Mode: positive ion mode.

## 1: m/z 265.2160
mass:81.0700, height:4, id:C6H9+
mass:93.0699, height:4, id:C7H9+
mass:95.0848, height:3, id:C7H11+
mass:97.0284, height:25, id:C5H5O2+
mass:121.1013, height:3, id:C9H13+
mass:155.1068, height:6, id:C9H15O2+
mass:167.1064, height:76, id:C10H15O2+ (C7H14 lost)
mass:180.9132, height:3
mass:181.1224, height:13, id:C11H17O2+ (C6H12 lost)
mass:185.1174, height:40
mass:195.1381, height:4, id:C12H19O2+ (C5H10 lost)
mass:222.2073, height:4
mass:247.2035, height:4
mass:265.2155, height:100, id:precursor
Result: The ion is C17H29O2+. Elutes at 292 s.

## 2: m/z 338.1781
mass:195.0834, height:2
mass:196.0787, height:5, id:C10H14NOS+
mass:221.1046, height:2
mass:225.0810, height:3
mass:234.1851, height:8, id:C15H24NO+
mass:235.1201, height:2
mass:236.1999, height:2, id:C15H26NO+
mass:238.1252, height:18, id:C13H20NOS+
mass:266.1568, height:11, id:C15H24NOS+ (C3H4O2 lost)
mass:267.1646, height:28, id:C15H25NOS+•
mass:279.1260, height:3
mass:280.1355, height:2
mass:294.1519, height:4, id:C16H24NO2S+ (C2H4O lost)
mass:295.1613, height:3
mass:310.1827, height:53, id:C17H28NO2S+ (CO lost)
mass:320.1677, height:2
mass:338.1779, height:100, id:precursor
Result: Level 4: C18H27NO3S | [M+H]+. Elutes at 292 s.

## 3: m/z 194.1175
mass:107.0486, height:4, id:C7H7O+ (C4H9NO lost)
mass:120.0444, height:6, id:C7H6NO+ (C4H10O lost)
mass:135.0439, height:53, id:C8H7O2+ (C3H9N lost)
mass:194.1173, height:100, id:precursor
Result: Likely formula C11H15NO2 ([M+H]+, ion C11H16NO2+). Elutes at 289 s.
Ranked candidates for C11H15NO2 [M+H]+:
1,3-Benzodioxolylbutanamine, CCC(N)Cc1ccc2c(c1)OCO2 (0.09)
CNC(C)Cc1cccc(C(=O)O)c1 (in silico) (0.07)
2-phenyl-2-(propan-2-ylamino)acetic acid, CC(C)NC(C(=O)O)c1ccccc1 (0.05)
something else (0.79)

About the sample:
Organism: Pseudomonas
MS platform: Q Exactive
Sample metadata: fraction: 6
Title: Fractions Pseudomonas
Tags: Bioactivity guided fractionation
